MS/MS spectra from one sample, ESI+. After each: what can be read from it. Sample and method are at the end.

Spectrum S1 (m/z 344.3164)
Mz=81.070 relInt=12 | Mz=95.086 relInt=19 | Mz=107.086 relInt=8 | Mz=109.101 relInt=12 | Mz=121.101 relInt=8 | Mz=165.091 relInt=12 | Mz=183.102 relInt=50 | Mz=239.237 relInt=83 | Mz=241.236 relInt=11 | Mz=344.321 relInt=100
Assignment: Not annotated. RT 557 s.

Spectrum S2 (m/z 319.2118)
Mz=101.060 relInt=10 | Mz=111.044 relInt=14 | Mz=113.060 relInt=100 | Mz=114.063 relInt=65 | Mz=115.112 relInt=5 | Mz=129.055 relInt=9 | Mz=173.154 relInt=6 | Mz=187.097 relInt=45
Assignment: Likely formula C16H30O6 ([M+H]+, ion C16H31O6+). Confidence 0.99. RT 561 s.
Peaks: 101.060 = C5H9O2+; 111.044 = C6H7O2+; 113.060 = C6H9O2+; 115.112 = C7H15O+; 129.055 = C6H9O3+; 173.154 = C10H21O2+; 187.097 = C9H15O4+

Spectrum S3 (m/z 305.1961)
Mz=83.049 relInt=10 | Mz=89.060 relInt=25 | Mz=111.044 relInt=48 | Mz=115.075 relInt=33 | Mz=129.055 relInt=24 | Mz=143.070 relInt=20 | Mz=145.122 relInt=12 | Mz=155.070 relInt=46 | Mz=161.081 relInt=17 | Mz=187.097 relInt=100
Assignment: Likely formula C15H28O6 ([M+H]+, ion C15H29O6+). Likely class: Fatty Acyls. Confidence 1.00. RT 567 s.
Peaks: 83.049 = C5H7O+; 89.060 = C4H9O2+; 111.044 = C6H7O2+; 115.075 = C6H11O2+; 129.055 = C6H9O3+; 143.070 = C7H11O3+; 145.122 = C8H17O2+; 155.070 = C8H11O3+; 161.081 = C7H13O4+; 187.097 = C9H15O4+

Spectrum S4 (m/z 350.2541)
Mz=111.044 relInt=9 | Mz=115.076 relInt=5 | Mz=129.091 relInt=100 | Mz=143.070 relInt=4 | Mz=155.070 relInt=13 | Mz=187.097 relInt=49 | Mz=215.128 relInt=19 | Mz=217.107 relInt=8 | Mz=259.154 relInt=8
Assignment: Likely formula C17H32O6 ([M+NH4]+, ion C17H36NO6+). Confidence 0.95. RT 573 s.
Peaks: 111.044 = C6H7O2+; 115.076 = C6H11O2+; 129.091 = C7H13O2+; 143.070 = C7H11O3+; 155.070 = C8H11O3+; 187.097 = C9H15O4+

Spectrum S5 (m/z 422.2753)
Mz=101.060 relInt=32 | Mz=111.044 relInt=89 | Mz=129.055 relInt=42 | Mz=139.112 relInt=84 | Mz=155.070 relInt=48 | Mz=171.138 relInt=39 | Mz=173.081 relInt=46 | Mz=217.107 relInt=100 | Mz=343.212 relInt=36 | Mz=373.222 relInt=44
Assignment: Likely formula C20H36O8 ([M+NH4]+, ion C20H40NO8+). Likely class: Fatty Acyls. Confidence 0.99. RT 573 s.
Peaks: 101.060 = C5H9O2+; 111.044 = C6H7O2+; 129.055 = C6H9O3+; 139.112 = C9H15O+; 155.070 = C8H11O3+; 171.138 = C10H19O2+; 173.081 = C8H13O4+; 217.107 = C10H17O5+; 343.212 = C18H31O6+ loss of C2H9NO2; 373.222 = C19H33O7+ loss of CH7NO

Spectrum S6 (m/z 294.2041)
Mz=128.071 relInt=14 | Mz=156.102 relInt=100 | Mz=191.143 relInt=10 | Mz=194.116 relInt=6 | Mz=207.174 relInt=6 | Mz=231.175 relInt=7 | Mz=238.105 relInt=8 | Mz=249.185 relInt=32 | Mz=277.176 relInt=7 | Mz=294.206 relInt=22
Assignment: Likely formula C15H29NO3 ([M+Na]+, ion C15H29NNaO3+). This ion alone may not settle the call. Confidence 0.92. RT 583 s.
Peaks: 128.071 = C6H10NO2+; 156.102 = C8H14NO2+; 191.143 = C13H19O+; 194.116 = C9H17NNaO2+; 207.174 = C14H23O+ loss of CH6NNaO2; 277.176 = C15H26NaO3+ loss of NH3; 294.206 = C15H29NNaO3+ (precursor)

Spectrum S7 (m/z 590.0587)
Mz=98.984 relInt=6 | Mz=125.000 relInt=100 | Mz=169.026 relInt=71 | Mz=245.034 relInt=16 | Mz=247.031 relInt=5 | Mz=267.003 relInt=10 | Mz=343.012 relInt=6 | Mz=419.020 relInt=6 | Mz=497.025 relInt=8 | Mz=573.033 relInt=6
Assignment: Unknown. RT 583 s.

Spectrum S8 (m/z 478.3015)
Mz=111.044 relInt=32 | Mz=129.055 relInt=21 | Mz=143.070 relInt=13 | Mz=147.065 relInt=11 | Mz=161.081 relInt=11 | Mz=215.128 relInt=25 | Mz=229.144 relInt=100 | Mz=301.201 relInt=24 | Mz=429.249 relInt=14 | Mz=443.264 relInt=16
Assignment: Likely formula C23H40O9 ([M+NH4]+, ion C23H44NO9+). Confidence 0.99. RT 593 s.
Peaks: 111.044 = C6H7O2+; 129.055 = C6H9O3+; 143.070 = C7H11O3+; 147.065 = C6H11O4+; 161.081 = C7H13O4+; 215.128 = C11H19O4+; 229.144 = C12H21O4+; 301.201 = C16H29O5+; 429.249 = C22H37O8+ loss of CH7NO; 443.264 = C23H39O8+ loss of H2O + NH3

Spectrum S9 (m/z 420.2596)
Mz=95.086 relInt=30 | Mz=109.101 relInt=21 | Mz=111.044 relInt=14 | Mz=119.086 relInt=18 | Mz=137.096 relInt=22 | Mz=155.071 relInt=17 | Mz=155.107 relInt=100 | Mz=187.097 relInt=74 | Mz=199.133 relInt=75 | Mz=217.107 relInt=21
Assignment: Likely formula C20H34O8 ([M+NH4]+, ion C20H38NO8+). Confidence 0.98. RT 596 s.
Peaks: 95.086 = C7H11+; 109.101 = C8H13+; 111.044 = C6H7O2+; 119.086 = C9H11+; 137.096 = C9H13O+; 155.071 = C8H11O3+; 155.107 = C9H15O2+; 187.097 = C9H15O4+; 199.133 = C11H19O3+; 217.107 = C10H17O5+

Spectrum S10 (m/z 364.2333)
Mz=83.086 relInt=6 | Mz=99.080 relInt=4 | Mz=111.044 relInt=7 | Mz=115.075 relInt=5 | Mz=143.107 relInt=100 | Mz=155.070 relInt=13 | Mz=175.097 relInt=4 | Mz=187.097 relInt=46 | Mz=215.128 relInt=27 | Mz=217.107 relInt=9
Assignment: Likely formula C17H30O7 ([M+NH4]+, ion C17H34NO7+). Confidence 0.93. RT 598 s.
Peaks: 83.086 = C6H11+; 99.080 = C6H11O+; 111.044 = C6H7O2+; 115.075 = C6H11O2+; 143.107 = C8H15O2+; 155.070 = C8H11O3+; 175.097 = C8H15O4+; 187.097 = C9H15O4+; 215.128 = C11H19O4+; 217.107 = C10H17O5+

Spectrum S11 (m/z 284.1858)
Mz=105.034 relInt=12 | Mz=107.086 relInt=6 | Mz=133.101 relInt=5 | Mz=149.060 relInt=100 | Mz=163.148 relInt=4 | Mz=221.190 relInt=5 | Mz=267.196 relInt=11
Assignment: Likely formula C15H22O4 ([M+NH4]+, ion C15H26NO4+). Likely class: Benzene and substituted derivatives. Confidence 0.98. RT 605 s.
Chance of each structure for C15H22O4 [M+NH4]+: 0.47 2-(2-butoxyethoxy)ethyl benzoate, CCCCOCCOCCOC(=O)c1ccccc1; 0.53 other
Peaks: 105.034 = C7H5O+; 107.086 = C8H11+; 133.101 = C10H13+; 149.060 = C9H9O2+; 163.148 = C12H19+

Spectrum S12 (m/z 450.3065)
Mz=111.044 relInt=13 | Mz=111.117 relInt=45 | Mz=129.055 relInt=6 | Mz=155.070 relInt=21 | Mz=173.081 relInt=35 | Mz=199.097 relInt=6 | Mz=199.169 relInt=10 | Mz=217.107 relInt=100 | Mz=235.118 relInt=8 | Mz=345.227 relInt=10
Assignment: Likely formula C22H40O8 ([M+NH4]+, ion C22H44NO8+). Confidence 0.99. RT 607 s.
Peaks: 111.044 = C6H7O2+; 111.117 = C8H15+; 129.055 = C6H9O3+; 155.070 = C8H11O3+; 173.081 = C8H13O4+; 199.097 = C10H15O4+; 199.169 = C12H23O2+; 217.107 = C10H17O5+; 235.118 = C10H19O6+; 345.227 = C18H33O6+

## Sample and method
Source given for the study: environmental samples
Mass spectrometer: Q Exactive
This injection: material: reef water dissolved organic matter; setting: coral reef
Project: Moorea2021 Diel PearlJam Recharge
